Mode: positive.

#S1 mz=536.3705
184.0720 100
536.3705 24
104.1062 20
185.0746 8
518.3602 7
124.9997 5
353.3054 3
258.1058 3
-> Fragment formulas: 518.3602 C27H53NO6P+, 184.0720 C5H15NO4P+, 104.1062 C5H14NO+. Fragments are those of a lysophosphatidylcholine. Mass fits LPC 19:1, C27H54NO7P, as [M+H]+. Elutes at 445 s.

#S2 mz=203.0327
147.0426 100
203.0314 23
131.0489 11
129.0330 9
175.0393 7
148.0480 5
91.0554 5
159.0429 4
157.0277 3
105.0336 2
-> Peaks explained: 175.0393 C10H7O3+, 147.0426 C9H7O2+, 131.0489 C9H7O+, 129.0330 C9H5O+. Composition C11H7O4+; not identified further. Likely class: Coumarins and derivatives. Elutes at 458 s.

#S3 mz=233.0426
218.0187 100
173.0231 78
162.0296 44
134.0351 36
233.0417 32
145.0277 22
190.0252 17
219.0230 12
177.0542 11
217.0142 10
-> Assigned ions: 177.0542 C10H9O3+, 145.0277 C9H5O2+. Composition C12H9O5+; not identified further. Likely class: Coumarins and derivatives. Elutes at 476 s.

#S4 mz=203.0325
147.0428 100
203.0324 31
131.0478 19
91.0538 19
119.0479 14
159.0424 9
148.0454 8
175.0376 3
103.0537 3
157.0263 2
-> Main product ions: 159.0424 C10H7O2+, 147.0428 C9H7O2+, 131.0478 C9H7O+, 119.0479 C8H7O+. Composition C11H7O4+; not identified further. Likely class: Coumarins and derivatives. Elutes at 480 s.

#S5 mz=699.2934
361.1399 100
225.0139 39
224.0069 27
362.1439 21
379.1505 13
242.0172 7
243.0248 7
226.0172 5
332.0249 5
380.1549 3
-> Peaks explained: 243.0248 C11H8NaO5+, 225.0139 C11H6NaO4+. Composition C42H44NaO8+; not identified further. Likely class: Prenol lipids. Elutes at 481 s.

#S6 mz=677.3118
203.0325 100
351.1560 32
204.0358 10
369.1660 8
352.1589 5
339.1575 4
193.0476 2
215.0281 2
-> Composition C42H45O8+; not identified further. This ion alone may not settle the call. Elutes at 481 s.

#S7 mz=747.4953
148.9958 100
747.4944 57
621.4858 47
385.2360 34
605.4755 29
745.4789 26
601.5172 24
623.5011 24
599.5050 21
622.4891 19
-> Composition C41H73NaO8P+; not identified further. Likely class: Glycerophospholipids. Elutes at 554 s.

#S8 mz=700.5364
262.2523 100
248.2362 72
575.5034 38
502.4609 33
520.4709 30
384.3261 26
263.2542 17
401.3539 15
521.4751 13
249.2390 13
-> Main product ions: 575.5034 C37H67O4+, 502.4609 C33H60NO2+, 262.2523 C18H32N+, 248.2362 C17H30N+. Lipid HexCer 33:2;O3 (C39H73NO9, [M+H]+); chains and positions are not fixed. Elutes at 579 s.

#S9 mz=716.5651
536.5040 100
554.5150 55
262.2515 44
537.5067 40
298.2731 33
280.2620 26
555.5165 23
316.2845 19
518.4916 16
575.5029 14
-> Fragment formulas: 554.5150 C34H68NO4+, 536.5040 C34H66NO3+, 262.2515 C18H32N+. Ion C40H78NO9+, likely [M+H]+ of C40H77NO9; structure open. Likely class: Fatty Acyls. Elutes at 589 s.

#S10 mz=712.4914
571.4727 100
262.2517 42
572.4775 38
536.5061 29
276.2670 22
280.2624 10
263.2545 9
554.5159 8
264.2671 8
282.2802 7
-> Main product ions: 571.4727 C37H63O4+, 262.2517 C18H32N+. Fragments are those of a phosphatidylethanolamine. Mass fits PE 34:4, C39H70NO8P, as [M+H]+. Elutes at 606 s.

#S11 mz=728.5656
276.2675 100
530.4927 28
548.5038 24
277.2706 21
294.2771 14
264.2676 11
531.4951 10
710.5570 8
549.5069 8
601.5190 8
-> Main product ions: 530.4927 C35H64NO2+, 276.2675 C19H34N+. Lipid HexCer 35:2;O3 (C41H77NO9, [M+H]+); chains and positions are not fixed. Elutes at 606 s.

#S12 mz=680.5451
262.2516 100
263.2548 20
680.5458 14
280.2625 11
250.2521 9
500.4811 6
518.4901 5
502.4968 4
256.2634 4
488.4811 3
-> Peaks explained: 280.2625 C18H34NO+, 262.2516 C18H32N+. Ion C40H74NO7+, likely [M+H-H2O]+ of C40H75NO8; structure open. Likely class: Sphingolipids. Elutes at 609 s.

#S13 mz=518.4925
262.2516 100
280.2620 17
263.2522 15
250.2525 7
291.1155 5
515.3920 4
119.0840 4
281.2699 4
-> Peaks explained: 280.2620 C18H34NO+, 262.2516 C18H32N+, 250.2525 C17H32N+, 119.0840 C9H11+. Ion C34H64NO2+, likely [M+H-H2O]+ of C34H65NO3; structure open. Likely class: Sphingolipids. Elutes at 610 s.

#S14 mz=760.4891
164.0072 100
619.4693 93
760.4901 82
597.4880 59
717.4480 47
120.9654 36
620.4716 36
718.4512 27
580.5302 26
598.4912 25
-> Main product ions: 717.4480 C39H67NaO8P+, 597.4880 C39H65O4+, 580.5302 C36H70NO4+, 164.0072 C2H8NNaO4P+. Composition C41H72NNaO8P+; not identified further. Likely class: Glycerophospholipids. Elutes at 612 s.

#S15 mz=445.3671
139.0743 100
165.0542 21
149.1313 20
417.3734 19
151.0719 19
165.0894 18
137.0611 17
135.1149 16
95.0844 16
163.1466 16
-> Fragment formulas: 165.0542 C9H9O3+, 139.0743 C8H11O2+. Composition C29H49O3+; not identified further. Elutes at 624 s.
Chance of each structure for C29H48O3 [M+H]+: Cc1c(C)c2c(c(C=O)c1O)CCC(C)(CCCC(C)CCCC(C)CCCC(C)C)O2, p=8%; CC(=CCC1=C(C)C(=O)C2(C)OC2(C)C1=O)CCCC(C)CCCC(C)CCCC(C)C, p=4%; other, p=88%

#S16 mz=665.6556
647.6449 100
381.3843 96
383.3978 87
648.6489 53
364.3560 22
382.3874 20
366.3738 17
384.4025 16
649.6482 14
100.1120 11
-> Fragments: 647.6449 C42H83N2O2+, 383.3978 C24H51N2O+, 381.3843 C24H49N2O+. Ion C42H85N2O3+, likely [M+H]+ of C42H84N2O3; structure open. Likely class: Fatty Acyls. Elutes at 679 s.
Chance of each structure for C42H84N2O3 [M+H]+: CCCCCCCCCCCCCCCCCC(=O)NCCCCCCNC(=O)CCCCCCCCCCC(O)CCCCCC (in silico), p=19%; other, p=81%

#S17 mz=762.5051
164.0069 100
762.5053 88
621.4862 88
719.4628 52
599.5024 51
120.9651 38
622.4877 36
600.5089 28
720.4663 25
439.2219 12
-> Fragment formulas: 719.4628 C39H69NaO8P+, 164.0069 C2H8NNaO4P+. Composition C41H74NNaO8P+; not identified further. Likely class: Glycerophospholipids. Elutes at 789 s.

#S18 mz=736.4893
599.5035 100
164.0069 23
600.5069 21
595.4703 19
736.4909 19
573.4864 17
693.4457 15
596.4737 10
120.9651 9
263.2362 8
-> Assigned ions: 693.4457 C37H67NaO8P+, 263.2362 C18H31O+, 164.0069 C2H8NNaO4P+. Ion C39H72NNaO8P+, likely [M+Na]+ of C39H72NO8P; structure open. Likely class: Glycerophospholipids. Elutes at 789 s.

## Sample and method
Source given for the study: food metagenome
Acquired on: maXis
Method: dilution 1x
Material: lime flesh
Study: GFOP - subsets - Qemistree
Repository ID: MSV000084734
